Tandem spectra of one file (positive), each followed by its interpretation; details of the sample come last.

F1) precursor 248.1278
over 50%: 160.111 [C11H14N+ loss of C3H4O3]. 15 to 50%: 202.121 [C13H16NO+ loss of CH2O2] / 184.111 [C13H14N+ loss of CH2O2 + H2O] / 161.115 / 143.083 / 128.063 / 120.079 / 110.061 [C6H8NO+] / 107.047 / 103.053. up to 15%: 203.126 / 158.095 / 144.079 / 91.054 [C7H7+].
-> Ion C14H18NO3+, likely [M+H]+ of C14H17NO3; structure open. Likely class: Carboxylic acids and derivatives. Retention time: 4.8 min.
Chance of each structure for C14H17NO3 [M+H]+: 2-(4-oxopent-2-en-2-ylamino)-3-phenylpropanoic acid, CC(=O)C=C(C)NC(Cc1ccccc1)C(=O)O (0.44); not listed (0.56)

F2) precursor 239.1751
over 50%: 179.154 [C11H19N2+ loss of C2H4O2]. 15 to 50%: 239.175 [precursor] / 221.164 [C13H21N2O+ loss of H2O] / 123.091 [C7H11N2+] / 109.075 [C6H9N2+]. up to 15%: 180.157 / 151.087 [C8H11N2O+ loss of C5H12O].
-> Ion C13H23N2O2+, likely [M+H]+ of C13H22N2O2; structure open. Retention time: 3.7 min.

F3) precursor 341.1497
over 50%: 137.023 [C7H5O3+]. 15 to 50%: 341.150 [precursor] / 148.113 [C10H14N+] / 105.070 [C8H9+]. up to 15%: 205.135 [C12H17N2O+] / 192.064 [C10H10NO3+] / 138.031 / 122.094.
-> Ion C19H21N2O4+, likely [M+H]+ of C19H20N2O4; structure open. Likely class: Carboxylic acids and derivatives. Retention time: 5.8 min.

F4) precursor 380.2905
over 50%: 380.290 [precursor] / 109.076 [C6H9N2+]. 15 to 50%: 336.302 [C20H38N3O+ loss of CO2] / 170.091 [C7H12N3O2+] / 153.065 [C7H9N2O2+] / 126.103 [C6H12N3+]. up to 15%: 334.285 [C20H36N3O+ loss of CH2O2] / 171.098 / 124.088 / 110.079.
-> Ion C21H38N3O3+, likely [M+H]+ of C21H37N3O3; structure open. Likely class: Carboxylic acids and derivatives. Retention time: 6.2 min.
Chance of each structure for C21H37N3O3 [M+H]+: CCCCCCCCCCCCCC(=O)NC(Cc1cncn1C)C(=O)O (in silico) (0.22); not listed (0.78)

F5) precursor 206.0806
over 50%: 130.064 [C9H8N+ indolylmethyl (quinolinium)] / 118.065 [C8H8N+ loss of C3H4O3]. 15 to 50%: 170.059 [C11H8NO+ loss of 2 H2O] / 146.060 [C9H8NO+ loss of C2H4O2] / 143.072 [C10H9N+•] / 142.065 [C10H8N+ loss of CH2O2 + H2O] / 132.080 [C9H10N+ loss of C2H2O3] / 131.070 / 115.054 [C9H7+ loss of C2H5NO3]. up to 15%: 188.070 [C11H10NO2+ loss of H2O] / 160.075 [C10H10NO+ loss of CH2O2] / 144.080 [C10H10N+ loss of CH2O3] / 119.067 / 117.057 [C8H7N+•].
-> Putatively Indolelactic acid (C11H11NO3, [M+H]+): O=C(O)C(O)Cc1c[nH]c2ccccc12. Class: Indoles and derivatives. Retention time: 3.4 min.

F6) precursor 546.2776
over 50%: 344.145 [C14H22N3O7+] / 201.123 [C9H17N2O3+]. 15 to 50%: 345.150 / 229.118 [C10H17N2O4+] / 86.096 [C5H12N+]. up to 15%: 457.228 [C20H33N4O8+ loss of C3H7NO2] / 429.233 [C19H33N4O7+] / 411.226 / 316.147 / 231.061 [C8H11N2O6+] / 203.138 [C9H19N2O3+] / 203.066 [C7H11N2O5+] / 202.125 / 183.113 [C9H15N2O2+].
-> Ion C23H40N5O10+, likely [M+H]+ of C23H39N5O10; structure open. Likely class: Polypeptides. Retention time: 3.1 min.

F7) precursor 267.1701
over 50%: 249.160 [C14H21N2O2+ loss of H2O] / 149.106 [C9H13N2+]. 15 to 50%: 267.169 [precursor] / 231.150 [C14H19N2O+ loss of 2 H2O] / 209.130 / 203.154 [C13H19N2+ loss of CH2O2 + H2O] / 150.115 [C9H14N2+•] / 109.076 [C6H9N2+] / 84.082 [C5H10N+]. up to 15%: 251.145 / 250.164 / 174.113 [C8H16NO3+ loss of C6H7N] / 151.086 [C8H11N2O+] / 126.091 [C7H12NO+].
-> C14H23N2O3+ fits the precursor and fragments; [M+H]+ of C14H22N2O3. Structure not assigned. Retention time: 1.7 min.

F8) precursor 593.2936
over 50%: 120.080 [C8H10N+]. 15 to 50%: 423.190 / 334.138 [C16H20N3O5+] / 276.121 / 205.097 [C11H13N2O2+] / 201.087 / 187.071 [C7H11N2O4+] / 171.111 / 159.077 [C6H11N2O3+] / 143.118 [C7H15N2O+] / 102.055 [C4H8NO2+]. up to 15%: 306.148 [C20H20NO2+] / 219.094 / 177.101 [C10H13N2O+].
-> Ion C27H41N6O9+, likely [M+H]+ of C27H40N6O9; structure open. Likely class: Polypeptides. Retention time: 3.4 min.

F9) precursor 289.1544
over 50%: 188.070 [C11H10NO2+] / 146.060 [C9H8NO+]. 15 to 50%: 170.060 [C11H8NO+] / 159.091 [C10H11N2+] / 144.081 [C10H10N+] / 130.065 [C9H8N+]. up to 15%: 189.074 / 171.060 / 160.095 / 147.062 / 143.073 / 142.060 / 132.081 [C9H10N+] / 118.064 [C8H8N+].
-> Ion C16H21N2O3+, likely [M+H]+ of C16H20N2O3; structure open. Likely class: Carboxylic acids and derivatives. Retention time: 4.8 min.
Chance of each structure for C16H20N2O3 [M+H]+: Trp-C5:0, CCCCC(=O)NC(Cc1c[nH]c2ccccc12)C(=O)O (0.27); not listed (0.73)

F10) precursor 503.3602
over 50%: 503.360 [precursor] / 241.129 [C10H17N4O3+]. 15 to 50%: 197.140 [C9H17N4O+] / 170.092 [C7H12N3O2+]. up to 15%: 459.371 [C27H47N4O2+ loss of CO2] / 242.131 / 224.102 [C10H14N3O3+] / 212.103 [C9H14N3O3+] / 180.113 [C9H14N3O+] / 171.094 / 153.067 / 126.102 [C6H12N3+] / 124.086 [C6H10N3+] / 109.076 [C6H9N2+].
-> Ion C28H47N4O4+, likely [M+H]+ of C28H46N4O4; structure open. Retention time: 6.5 min.
Chance of each structure for C28H46N4O4 [M+H]+: CCCCCC=CCC=CCCCCCCCC(=O)NCCC(=O)NC(Cc1cncn1C)C(=O)O (in silico) (0.22); not listed (0.78)

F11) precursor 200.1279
over 50%: 154.123 [C9H16NO+ loss of CH2O2] / 136.111 [C9H14N+ loss of CH2O2 + H2O] / 112.112 [C7H14N+ loss of C3H4O3]. 15 to 50%: 96.081 [C6H10N+] / 95.085 [C7H11+]. up to 15%: 158.116 / 155.127 / 140.107 [C8H14NO+ loss of C2H4O2] / 137.114 / 121.088 / 110.062 / 100.075 [C5H10NO+] / 84.044 [C4H6NO+] / 72.081 [C4H10N+].
-> Ion C10H18NO3+, likely [M+H]+ of C10H17NO3; structure open. Likely class: Carboxylic acids and derivatives. Retention time: 4.1 min.
Chance of each structure for C10H17NO3 [M+H]+: 3-methyl-2-[[(Z)-4-oxopent-2-en-2-yl]amino]butanoic acid, CC(=O)C=C(C)NC(C(=O)O)C(C)C (0.45); not listed (0.55)

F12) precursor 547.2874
over 50%: 155.081 [C7H11N2O2+] / 127.086 [C6H11N2O+]. 15 to 50%: 280.129 [C13H18N3O4+] / 246.075 / 240.170 [C12H22N3O2+]. up to 15%: 547.285 [precursor] / 383.190 [C17H27N4O6+] / 268.163 / 263.102 / 250.153 / 156.084 / 120.080 [C8H10N+] / 86.097 [C5H12N+] / 70.065 [C4H8N+].
-> Ion C26H39N6O7+, likely [M+H]+ of C26H38N6O7; structure open. Likely class: Polypeptides. Retention time: 3.9 min.
Chance of each structure for C26H38N6O7 [M+H]+: CC(C)CC(NC(=O)C1CCCN1C(=O)CN)C(=O)NC(CC(N)=O)C(=O)NC(Cc1ccccc1)C(=O)O (in silico) (0.15); not listed (0.85)

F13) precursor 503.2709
over 50%: 259.092 [C10H15N2O6+] / 231.097 [C9H15N2O5+]. 15 to 50%: 245.186 [C12H25N2O3+] / 241.081 [C10H13N2O5+] / 213.085 [C9H13N2O4+] / 195.077 [C9H11N2O3+] / 167.082 [C8H11N2O2+] / 102.054 [C4H8NO2+] / 86.097 [C5H12N+]. up to 15%: 260.095 / 232.100 / 168.066 [C8H10NO3+] / 132.101 [C6H14NO2+] / 84.044 [C4H6NO+].
-> Ion C22H39N4O9+, likely [M+H]+ of C22H38N4O9; structure open. Retention time: 3.6 min.

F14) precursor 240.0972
over 50%: 194.091 [C9H12N3O2+ loss of CH2O2] / 176.082 [C9H10N3O+ loss of CH2O2 + H2O] / 148.085. 15 to 50%: 240.098 [precursor] / 163.082 / 150.102 [C8H12N3+ loss of C2H2O4] / 135.054 [C7H7N2O+] / 107.060 [C6H7N2+]. up to 15%: 177.082 / 135.080 [C9H11O+] / 133.063 / 121.076 [C7H9N2+] / 109.075 [C6H9N2+] / 84.080 [C5H10N+].
-> Ion C10H14N3O4+, likely [M+H]+ of C10H13N3O4; structure open. Likely class: Carboxylic acids and derivatives. Retention time: 0.5 min.

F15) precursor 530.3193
over 50%: 229.118 [C10H17N2O4+] / 201.123 [C9H17N2O3+] / 86.096 [C5H12N+]. 15 to 50%: 342.203 / 189.122 [C8H17N2O3+]. up to 15%: 343.211 [C18H31O6+] / 314.209 / 302.206 [C14H28N3O4+] / 230.123 / 227.177 / 202.125 / 199.180 [C11H23N2O+] / 183.111 / 156.075.
-> Ion C24H44N5O8+, likely [M+H]+ of C24H43N5O8; structure open. Likely class: Polypeptides. Retention time: 3.9 min.

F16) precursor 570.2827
over 50%: 385.274 [C25H37O3+]. 15 to 50%: 386.278 / 173.020 [C3H10O6P+] / 155.010 [C3H8O5P+] / 98.983 [H4O4P+]. up to 15%: 481.228 / 159.117 [C12H15+] / 145.099 / 131.085 [C10H11+] / 119.083 / 117.068 / 105.070 [C8H9+] / 91.056 / 88.039.
-> C28H44NO9P, [M+H]+: LPS 22:6 or an isomer (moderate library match). The chain is known only by its carbons and double bonds. Compound class: lysophosphatidylserine. Retention time: 6.7 min.

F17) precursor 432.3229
over 50%: 432.322 [precursor]. 15 to 50%: 388.331 [C24H42N3O+ loss of CO2] / 170.092 [C7H12N3O2+] / 153.065 [C7H9N2O2+] / 109.075 [C6H9N2+]. up to 15%: 414.315 / 390.340 / 389.336 / 386.316 [C24H40N3O+ loss of CH2O2] / 171.096 / 154.070 / 126.103 [C6H12N3+] / 124.086 [C6H10N3+] / 96.067.
-> Ion C25H42N3O3+, likely [M+H]+ of C25H41N3O3; structure open. Likely class: Carboxylic acids and derivatives. Retention time: 6.6 min.

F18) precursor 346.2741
over 50%: 346.273 [precursor]. up to 15%: 344.259 / 329.268 [C22H35NO+•] / 328.263 [C22H34NO+ loss of H2O] / 121.085.
-> Ion formula C22H36NO2+; adduct and structure open. Retention time: 5.6 min.
Chance of each structure for C22H35NO2 [M+H]+: 1-[6-[(Z)-6-hydroxyhex-1-enyl]-2-pyridinyl]undec-1-en-3-ol, CCCCCCCCC(O)C=Cc1cccc(C=CCCCCO)n1 (0.07); CC1C2CCC3(C1O)C1CC4C5(C)CCCC4(C1N(CCO)C5)C3C2 (0.04); not listed (0.89)

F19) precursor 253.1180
over 50%: 235.107 [C12H15N2O3+ loss of H2O] / 207.113 [C11H15N2O2+ loss of CH2O2] / 161.107 [C10H13N2+ loss of C2H4O4] / 147.091 [C9H11N2+]. up to 15%: 236.109 / 217.095 [C12H13N2O2+ loss of 2 H2O] / 208.114 / 193.097 [C10H13N2O2+ loss of C2H4O2] / 189.101 [C11H13N2O+ loss of CH2O2 + H2O] / 179.080 [C9H11N2O2+ loss of C3H6O2] / 175.085 / 162.113 / 148.095 / 106.063.
-> Ion C12H17N2O4+, likely [M+H]+ of C12H16N2O4; structure open. Likely class: Diazines. Retention time: 3.2 min.
Chance of each structure for C12H16N2O4 [M+H]+: 3-ethyl-2,5-pyrazinedipropanoic acid, CCc1nc(CCC(=O)O)cnc1CCC(=O)O (0.43); Cc1nc(CCC(=O)O)c(C)nc1CCC(=O)O (0.11); O=C(O)CCCc1cnc(CCCC(=O)O)cn1 (in silico) (0.03); not listed (0.43)

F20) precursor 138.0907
over 50%: 121.064 [C8H9O+ loss of NH3] / 103.053 [C8H7+ loss of H2O + NH3] / 91.054 [C7H7+ loss of CH5NO]. 15 to 50%: 119.035 / 110.035 / 105.045 / 95.050 [C6H7O+ loss of C2H5N] / 93.069 [C7H9+ loss of CH3NO]. up to 15%: 122.069 / 104.057 / 102.047 / 94.040 / 81.033 [C5H5O+ loss of C3H7N] / 77.039 [C6H5+ loss of C2H7NO].
-> Tentative: Tyramine (C8H11NO, [M+H]+), NCCc1ccc(O)cc1, or a close isomer. Ambiguous: m-Tyramine (NCCc1cccc(O)c1) fits too. (Benzenoids / Benzene and substituted derivatives). Retention time: 0.4 min.

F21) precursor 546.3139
over 50%: 215.139 [C10H19N2O3+] / 173.091 [C7H13N2O3+]. 15 to 50%: 326.171 [C15H24N3O5+] / 308.160 [C15H22N3O4+] / 243.134 [C11H19N2O4+] / 225.123 [C11H17N2O3+] / 203.140 [C9H19N2O3+] / 197.128 [C10H17N2O2+] / 145.096 [C6H13N2O2+] / 86.097 [C5H12N+]. up to 15%: 344.181 [C15H26N3O6+] / 327.173 / 304.188 / 132.100.
-> Ion C24H44N5O9+, likely [M+H]+ of C24H43N5O9; structure open. Likely class: Carboxylic acids and derivatives. Retention time: 3.6 min.

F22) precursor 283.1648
over 50%: 283.165 [precursor] / 265.153 [C14H21N2O3+ loss of H2O] / 223.144 [C12H19N2O2+ loss of C2H4O2] / 109.076 [C6H9N2+]. 15 to 50%: 169.097 [C8H13N2O2+] / 151.085 [C8H11N2O+]. up to 15%: 266.158 / 237.158 [C13H21N2O2+ loss of CH2O2] / 224.145 / 177.138 [C11H17N2+] / 152.089 / 149.109 / 123.093 [C7H11N2+] / 110.080.
-> Best ion formula, uncertain: C14H23N2O4+. Retention time: 3.2 min.

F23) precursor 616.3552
over 50%: 372.176 [C16H26N3O7+] / 243.134 [C11H19N2O4+] / 215.139 [C10H19N2O3+]. 15 to 50%: 259.092 [C10H15N2O6+] / 86.097 [C5H12N+]. up to 15%: 540.007 / 485.261 / 457.266 / 374.234 [C22H32NO4+] / 373.180 / 245.185 [C12H25N2O3+] / 244.138 / 216.141 / 132.101 [C6H14NO2+].
-> Ion C28H50N5O10+, likely [M+H]+ of C28H49N5O10; structure open. Retention time: 4.1 min.

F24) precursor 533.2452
over 50%: 189.123 [C8H17N2O3+] / 126.091 [C7H12NO+]. 15 to 50%: 281.114 [C13H17N2O5+]. up to 15%: 515.237 [C22H35N4O10+ loss of H2O] / 487.238 [C21H35N4O9+ loss of CH2O2] / 469.227 [C21H33N4O8+ loss of CH2O2 + H2O] / 344.143 [C14H22N3O7+] / 317.136 [C13H21N2O7+] / 299.120 [C8H19N4O8+] / 239.102 [C11H15N2O4+] / 190.126 / 143.118 [C7H15N2O+] / 127.096 / 84.081 [C5H10N+].
-> Ion C22H37N4O11+, likely [M+H]+ of C22H36N4O11; structure open. Likely class: Carboxylic acids and derivatives. Retention time: 1.7 min.
Chance of each structure for C22H36N4O11 [M+H]+: CC(=O)NCCCCC(NC(=O)CC(O)(CC(=O)NC(CCCCNC(C)=O)C(=O)O)C(=O)O)C(=O)O (in silico) (0.18); not listed (0.82)

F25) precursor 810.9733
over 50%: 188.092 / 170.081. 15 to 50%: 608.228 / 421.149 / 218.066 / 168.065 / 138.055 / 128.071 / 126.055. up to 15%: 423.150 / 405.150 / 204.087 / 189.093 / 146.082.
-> Unknown. Retention time: 2.8 min.

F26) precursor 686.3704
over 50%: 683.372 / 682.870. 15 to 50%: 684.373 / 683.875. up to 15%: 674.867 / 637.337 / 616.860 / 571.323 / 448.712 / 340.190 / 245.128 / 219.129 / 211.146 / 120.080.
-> Not annotated. Retention time: 4.4 min.

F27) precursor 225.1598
over 50%: 165.138 [C10H17N2+ loss of C2H4O2]. 15 to 50%: 207.150 [C12H19N2O+ loss of H2O] / 151.085 [C8H11N2O+ loss of C4H10O] / 109.075 [C6H9N2+]. up to 15%: 225.158 [precursor] / 208.151 / 177.040 / 152.087 / 110.080.
-> Ion formula C12H21N2O2+; adduct and structure open. Likely class: Azoles. Retention time: 2.9 min.

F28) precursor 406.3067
over 50%: 406.307 [precursor]. 15 to 50%: 362.315 [C22H40N3O+ loss of CO2] / 170.092 [C7H12N3O2+] / 153.065 [C7H9N2O2+] / 126.103 [C6H12N3+] / 109.075 [C6H9N2+]. up to 15%: 363.319 / 360.299 [C22H38N3O+ loss of CH2O2] / 344.310 / 154.069 / 125.070 [C6H9N2O+] / 124.088 / 110.080 / 96.067.
-> Ion C23H40N3O3+, likely [M+H]+ of C23H39N3O3; structure open. Likely class: Carboxylic acids and derivatives. Retention time: 6.4 min.

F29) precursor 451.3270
over 50%: 451.328 [precursor] / 241.129 [C10H17N4O3+] / 170.092 [C7H12N3O2+]. 15 to 50%: 197.137 / 153.065 [C7H9N2O2+]. up to 15%: 434.330 / 408.310 / 363.145 / 290.117 / 242.133 / 224.104 / 180.113 [C9H14N3O+] / 126.103 [C6H12N3+] / 109.078.
-> Ion C24H43N4O4+, likely [M+H]+ of C24H42N4O4; structure open. Likely class: Carboxylic acids and derivatives. Retention time: 6.1 min.
Chance of each structure for C24H42N4O4 [M+H]+: CCCCCCCCCCCCCC(=O)NCCC(=O)NC(Cc1cncn1C)C(=O)O (in silico) (0.22); not listed (0.78)

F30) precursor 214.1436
over 50%: 168.139 [C10H18NO+ loss of CH2O2] / 126.127 [C8H16N+ loss of C3H4O3]. 15 to 50%: 150.127 [C10H16N+ loss of CH2O2 + H2O] / 100.076 [C5H10NO+]. up to 15%: 214.143 [precursor] / 172.135 / 169.144 / 121.089 / 112.075 [C6H10NO+] / 110.096 [C7H12N+] / 110.056 / 109.101 [C8H13+] / 96.080 [C6H10N+] / 84.079 [C5H10N+].
-> Ion C11H20NO3+, likely [M+H]+ of C11H19NO3; structure open. Likely class: Carboxylic acids and derivatives. Retention time: 4.6 min.
Chance of each structure for C11H19NO3 [M+H]+: 4-methyl-2-[[(Z)-4-oxopent-2-en-2-yl]amino]pentanoic acid, CC(=O)C=C(C)NC(CC(C)C)C(=O)O (0.15); CCC(C)C(NC(C)=CC(C)=O)C(=O)O (in silico) (0.09); not listed (0.76)

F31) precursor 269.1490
over 50%: 269.150 [precursor] / 209.128 [C11H17N2O2+ loss of C2H4O2] / 109.076 [C6H9N2+]. 15 to 50%: 251.138 [C13H19N2O3+ loss of H2O] / 151.086 [C8H11N2O+]. up to 15%: 210.131 / 169.096 [C8H13N2O2+] / 123.092 [C7H11N2+] / 120.080 [C8H10N+] / 110.082 / 101.060 [C5H9O2+] / 83.048 [C5H7O+].
-> Ion C13H21N2O4+, likely [M+H]+ of C13H20N2O4; structure open. Retention time: 0.8 min.

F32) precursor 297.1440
over 50%: 237.123 [C12H17N2O3+ loss of C2H4O2]. 15 to 50%: 297.146 [precursor] / 279.133 [C14H19N2O4+ loss of H2O] / 109.077 [C6H9N2+]. up to 15%: 280.137 / 251.141 / 238.122 / 156.076 / 151.086 [C8H11N2O+] / 129.101 [C6H13N2O+] / 120.082 / 84.081 [C5H10N+].
-> Ion C14H21N2O5+, likely [M+H]+ of C14H20N2O5; structure open. Retention time: 0.7 min.

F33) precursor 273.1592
over 50%: 273.160 [precursor] / 213.138 [C14H17N2+ loss of C2H4O2] / 105.069 [C8H9+]. 15 to 50%: 255.149 [C16H19N2O+ loss of H2O]. up to 15%: 256.152 / 214.141 / 151.088 / 109.076 [C6H9N2+] / 106.073 / 103.055 [C8H7+].
-> Ion C16H21N2O2+, likely [M+H]+ of C16H20N2O2; structure open. Retention time: 3.7 min.

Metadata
Source given for the study: food metagenome
Instrument: maXis
Extract: ethanol
Material: turkey
Method: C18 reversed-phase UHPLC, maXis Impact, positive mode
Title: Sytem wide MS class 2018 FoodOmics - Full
